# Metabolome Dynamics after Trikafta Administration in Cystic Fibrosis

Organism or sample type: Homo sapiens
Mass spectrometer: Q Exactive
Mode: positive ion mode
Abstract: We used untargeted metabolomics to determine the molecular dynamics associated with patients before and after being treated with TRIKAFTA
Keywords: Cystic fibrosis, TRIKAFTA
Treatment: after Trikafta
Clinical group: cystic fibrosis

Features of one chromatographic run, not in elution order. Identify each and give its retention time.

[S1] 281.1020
strong (>30%): 119.049 [C8H7O+]
medium (5-30%): 80.030 91.054 [C7H7+] 97.028 [C5H5O2+] 127.038 [C6H7O3+] 204.054
Result: The ion is C14H17O6+. Confidence 0.95. Elutes at 6.0 min.

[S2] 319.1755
strong (>30%): 93.070 [C7H9+] 121.101 [C9H13+]
medium (5-30%): 79.054 [C6H7+]
weak (<5%): 55.055 [C4H7+] 91.054 [C7H7+] 173.045 [C7H9O5+]
Result: Ion C15H27O7+, likely [M+H]+ of C15H26O7; structure open. Confidence 0.71. Elutes at 5.2 min.
Candidates for C15H26O7 [M+H]+, with the chance of each: CC1=C(C)C(CCO)C(OC2OC(CO)C(O)C(O)C2O)C1: 0.10 | CC1=C(CO)C(CCOC2OC(CO)C(O)C(O)C2O)CC1: 0.06 | not listed: 0.84

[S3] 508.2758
strong (>30%): 131.086 [C10H11+] 173.133 [C13H17+] 233.154 [C15H21O2+]
medium (5-30%): 69.070 [C5H9+] 79.054 [C6H7+] 81.070 [C6H9+] 91.054 [C7H7+] 105.070 [C8H9+] 117.070 [C9H9+] 145.101 [C11H13+]
Result: Level 4: C23H38O11 | [M+NH4]+. Elutes at 5.8 min.

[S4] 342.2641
strong (>30%): 85.028 [C4H5O2+] 342.265 [precursor]
medium (5-30%): 60.081 [C3H10N+] 177.813
Result: The ion is C19H36NO4+. Confidence 0.96. Elutes at 5.9 min.

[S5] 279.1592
strong (>30%): 149.023 [C8H5O3+]
medium (5-30%): 186.128 187.131 234.128 235.131 249.151 250.155
weak (<5%): 57.070 [C4H9+]
Result: Ion C16H23O4+, likely [M+H]+ of C16H22O4; structure open. Confidence 0.99. Elutes at 5.1 min.
Candidates for C16H22O4 [M+H]+, with the chance of each: Dibutyl phthalate, CCCCOC(=O)c1ccccc1C(=O)OCCCC: 0.30 | Diisobutyl phthalate, CC(C)COC(=O)c1ccccc1C(=O)OCC(C)C: 0.16 | Octyl hydrogen phthalate, CCCCCCCCOC(=O)c1ccccc1C(=O)O: 0.04 | MEHP, CCCCC(CC)COC(=O)c1ccccc1C(=O)O: 0.04 | not listed: 0.46

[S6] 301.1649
strong (>30%): 93.070 [C7H9+] 121.101 [C9H13+]
medium (5-30%): 79.054 [C6H7+] 91.054 [C7H7+]
weak (<5%): 105.070 [C8H9+]
Result: Ion C15H25O6+, likely [M+H]+ of C15H24O6; structure open. Confidence 0.89. Elutes at 5.1 min.

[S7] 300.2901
strong (>30%): 62.060 [C2H8NO+]
medium (5-30%): 57.070 [C4H9+] 89.060 211.084 252.104 283.262 [C18H35O2+ (NH3 lost)] 300.290 [precursor]
weak (<5%): 142.111
Result: N-acylethanolamine; NAE 16:0; C18H37NO2; [M+H]+. Branching and the place of the chain on the backbone are not determined. Elutes at 8.3 min.

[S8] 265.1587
strong (>30%): 105.034 [C7H5O+] 265.159 [precursor]
medium (5-30%): 57.034 [C3H5O+] 91.054 [C7H7+] 105.070 [C8H9+] 117.070 [C9H9+] 204.094 219.117 [C17H15+ (C2H6O lost)] 223.112 [C16H15O+ (C3H6 lost)] 247.148 [C19H19+ (H2O lost)]
Result: The ion is C19H21O+. Confidence 0.99. Elutes at 5.4 min.

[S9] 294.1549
strong (>30%): 157.050 [C7H9O4+] 203.091 [C9H15O5+ (C3H9NO2 lost)]
medium (5-30%): 105.018 [C3H5O4+] 115.039 [C5H7O3+] 129.018 [C5H5O4+] 133.050 [C5H9O4+] 139.003
weak (<5%): 111.008 [C5H3O3+]
Result: [M+NH4]+ of Triethyl citrate (C12H20O7); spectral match. CCOC(=O)CC(O)(CC(=O)OCC)C(=O)OCC. Elutes at 5.4 min.

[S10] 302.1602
strong (>30%): 69.034 [C4H5O+] 83.049 [C5H7O+] 93.070 [C7H9+] 111.044 [C6H7O2+] 121.065 [C8H9O+] 129.055 [C6H9O3+] 147.065 [C6H11O4+] 165.076 [C6H13O5+]
medium (5-30%): 85.028 [C4H5O2+] 103.039 [C4H7O3+]
Result: Ion C14H24NO6+, likely [M+NH4]+ of C14H20O6; structure open. Confidence 0.99. Elutes at 4.1 min.
Candidates for C14H20O6 [M+NH4]+, with the chance of each: Cc1ccc(C2OC(CO)C(O)C(C(O)CO)O2)cc1: 0.17 | Cc1ccc(C2OCC(O)C(C(O)C(O)CO)O2)cc1: 0.12 | not listed: 0.71

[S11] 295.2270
strong (>30%): 67.054 [C5H7+] 71.086 [C5H11+] 79.054 [C6H7+] 81.070 [C6H9+] 93.070 [C7H9+] 95.085 [C7H11+] 99.081 [C6H11O+] 107.086 [C8H11+] 179.143 [C12H19O+] 277.216 [C18H29O2+ (H2O lost)]
Result: C18H30O3, seen as [M+H]+: FA 18:3;O. Elutes at 7.4 min.

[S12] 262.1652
strong (>30%): 125.096 [C8H13O+] 185.117 [C10H17O3+ (C2H7NO2 lost)]
medium (5-30%): 56.938 67.054 [C5H7+] 81.070 [C6H9+] 91.934 105.078 107.085 [C8H11+] 143.107 [C8H15O2+] 260.315
Result: Ion C12H24NO5+, likely [M+NH4]+ of C12H20O5; structure open. Confidence 0.97. Elutes at 5.1 min.
Candidates for C12H20O5 [M+NH4]+, with the chance of each: (4-acetyloxy-3,6-dimethyloxan-2-yl)methyl acetate, CC(=O)OCC1OC(C)CC(OC(C)=O)C1C: 0.05 | [(3S,4R)-6-acetyloxy-3,4-dimethyloxan-2-yl]methyl acetate, CC(=O)OCC1OC(OC(C)=O)CC(C)C1C: 0.05 | [(4S,5R)-2-acetyloxy-4,5,6-trimethyloxan-3-yl] acetate, CC(=O)OC1OC(C)C(C)C(C)C1OC(C)=O: 0.04 | not listed: 0.86

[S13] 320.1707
strong (>30%): 123.080 [C8H11O+] 183.102 [C10H15O3+]
medium (5-30%): 79.054 [C6H7+] 81.070 [C6H9+] 95.086 [C7H11+]
weak (<5%): 95.049 [C6H7O+] 105.069 [C8H9+] 229.118
Result: Ion C14H26NO7+, likely [M+NH4]+ of C14H22O7; structure open. Confidence 0.97. Elutes at 5.1 min.
Candidates for C14H22O7 [M+NH4]+, with the chance of each: (3,4-diacetyloxy-5,6-dimethyloxan-2-yl)methyl acetate, CC(=O)OCC1OC(C)C(C)C(OC(C)=O)C1OC(C)=O: 0.10 | CC(=O)OCC1OC(C)C(OC(C)=O)C(OC(C)=O)C1C: 0.03 | not listed: 0.87

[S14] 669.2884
strong (>30%): 84.044 [C4H6NO+] 136.076 [C8H10NO+]
medium (5-30%): 74.060 [C3H8NO+] 120.081 [C8H10N+] 129.066 [C5H9N2O2+] 237.123 [C12H17N2O3+] 240.098 [C10H14N3O4+] 267.133 [C11H17N5O3+•] 486.198 [C23H28N5O7+] 504.207 [C23H30N5O8+]
Result: Ion C32H41N6O10+, likely [M+H]+ of C32H40N6O10; structure open. Confidence 0.94. Elutes at 4.2 min.
Candidates for C32H40N6O10 [M+H]+, with the chance of each: CC(O)C(NC(=O)C(Cc1ccc(O)cc1)NC(=O)C(CCC(N)=O)NC(=O)C1CCC(=O)N1)C(=O)NC(Cc1ccccc1)C(=O)O (in silico): 0.17 | NC(=O)CCC(NC(=O)C1CCC(=O)N1)C(=O)NC(Cc1ccc(O)cc1)C(=O)NC(CCO)C(=O)NC(Cc1ccccc1)C(=O)O (in silico): 0.03 | not listed: 0.80

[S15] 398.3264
strong (>30%): 85.028 [C4H5O2+] 398.326 [precursor]
medium (5-30%): 60.081 [C3H10N+]
Result: The ion is C23H44NO4+. Confidence 1.00. Elutes at 6.8 min.

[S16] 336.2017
strong (>30%): 81.070 [C6H9+] 121.101 [C9H13+] 139.112 [C9H15O+] 181.122 [C11H17O2+]
medium (5-30%): 59.049 [C3H7O+] 93.070 [C7H9+] 95.086 [C7H11+] 105.070 [C8H9+] 241.144 [C13H21O4+ (C2H9NO3 lost)] 301.164 [C15H25O6+ (H2O + NH3 lost)]
Result: Ion C15H30NO7+, likely [M+NH4]+ of C15H26O7; structure open. Confidence 0.93. Elutes at 5.2 min.

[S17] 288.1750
strong (>30%): 91.054 [C7H7+]
medium (5-30%): 119.086 [C9H11+] 170.096 [C12H12N+] 288.174 [precursor]
weak (<5%): 244.727
Result: Ion C21H22N+, likely [M+H]+ of C21H21N; structure open. Confidence 0.86. Elutes at 8.3 min.
Candidates for C21H21N [M+H]+, with the chance of each: Tribenzylamine, c1ccc(CN(Cc2ccccc2)Cc2ccccc2)cc1: 0.46 | not listed: 0.54

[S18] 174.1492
strong (>30%): 86.096 [C5H12N+ (C4H8O2 lost)] 156.138 [C9H18NO+ (H2O lost)]
medium (5-30%): 57.070 [C4H9+] 58.065 [C3H8N+] 69.070 [C5H9+] 71.086 [C5H11+] 97.101 [C7H13+ (C2H7NO2 lost)] 100.076 [C5H10NO+ (C4H10O lost)] 111.117 [C8H15+ (CH5NO2 lost)] 114.091 [C6H12NO+ (C3H8O lost)]
Result: Ion C9H20NO2+, likely [M+H]+ of C9H19NO2; structure open. Confidence 0.85. Elutes at 4.1 min.

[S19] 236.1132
strong (>30%): 104.071 159.065 [C7H11O4+ (C2H7NO2 lost)]
medium (5-30%): 56.050 57.034 [C3H5O+] 117.055 [C5H9O3+] 133.104
weak (<5%): 105.073
Result: The ion is C9H18NO6+. Confidence 1.00. Elutes at 4.6 min.

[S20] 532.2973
strong (>30%): 99.044 [C5H7O2+]
medium (5-30%): 55.018 [C3H3O+] 73.028 [C3H5O2+] 249.133 [C11H21O6+]
weak (<5%): 89.060 [C4H9O2+] 117.055 [C5H9O3+] 161.081 [C7H13O4+]
Result: Ion C22H46NO13+, likely [M+NH4]+ of C22H42O13; structure open. Confidence 0.91. Elutes at 4.3 min.
Candidates for C22H42O13 [M+NH4]+, with the chance of each: O=C(O)CCOCCOCCOCCOCCOCCOCCOCCOCCOCCC(=O)O: 0.38 | O=C(CCOCCC(=O)OCCOCCOCCOCCO)OCCOCCOCCOCCO (in silico): 0.05 | not listed: 0.57

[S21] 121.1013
strong (>30%): 91.054 [C7H7+ (C2H6 lost)] 93.070 [C7H9+ (C2H4 lost)] 121.101 [precursor]
medium (5-30%): 55.054 [C4H7+ (C5H6 lost)] 79.054 [C6H7+ (C3H6 lost)] 95.049 105.044 105.070 [C8H9+ (CH4 lost)]
weak (<5%): 81.070 [C6H9+ (C3H4 lost)]
Result: The ion is C9H13+. Confidence 1.00. Elutes at 5.1 min.

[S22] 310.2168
strong (>30%): 105.034 [C7H5O+] 265.158 [C19H21O+ (C2H7N lost)] 310.216 [precursor]
medium (5-30%): 57.034 [C3H5O+] 91.054 [C7H7+] 105.070 [C8H9+] 117.070 [C9H9+] 195.117 [C15H15+] 219.117 223.112 [C16H15O+ from *C(C(=O)CC)(c1ccccc1)c1ccccc1]
Result: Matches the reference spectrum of Methadone. Formula C21H27NO, ion [M+H]+, structure CCC(=O)C(CC(C)N(C)C)(c1ccccc1)c1ccccc1. Elutes at 5.4 min.

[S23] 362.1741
strong (>30%): 104.053 [C4H10NS+]
medium (5-30%): 56.050 [C3H6N+] 61.011 [C2H5S+] 72.081 [C4H10N+] 86.060 [C4H8NO+] 199.848 245.096 [C10H17N2O3S+] 249.126 [C10H21N2O3S+]
weak (<5%): 73.998 114.055 [C5H8NO2+]
Result: Ion C15H28N3O5S+, likely [M+H]+ of C15H27N3O5S; structure open. Class: Carboxylic acids and derivatives. Confidence 0.99. Elutes at 4.1 min.
Candidates for C15H27N3O5S [M+H]+, with the chance of each: CSCCC(NC(=O)C(C)NC(C)=O)C(=O)NC(C(=O)O)C(C)C (in silico): 0.15 | not listed: 0.85

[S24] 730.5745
strong (>30%): 339.289 [C21H39O3+]
medium (5-30%): 55.055 [C4H7+] 57.034 [C3H5O+] 67.054 [C5H7+] 69.070 [C5H9+] 81.070 [C6H9+] 83.085 [C6H11+] 93.070 [C7H9+] 95.086 [C7H11+] 392.294 [C27H38NO+]
Result: The ion is C41H81NO7P+. Confidence 1.00. Elutes at 8.0 min.

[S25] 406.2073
strong (>30%): 107.086 [C8H11+] 131.086 [C10H11+] 149.096 [C10H13O+] 209.117 [C12H17O3+] 269.138 [C14H21O5+]
medium (5-30%): 79.054 [C6H7+] 91.054 [C7H7+] 93.070 [C7H9+] 95.049 [C6H7O+] 105.070 [C8H9+]
Result: Ion C18H32NO9+, likely [M+NH4]+ of C18H28O9; structure open. Confidence 0.95. Elutes at 5.5 min.
Candidates for C18H28O9 [M+NH4]+, with the chance of each: CC(=O)OCC(OC(C)=O)C1(C)CCC(C(C)(COC(C)=O)OC(C)=O)O1: 0.11 | not listed: 0.89
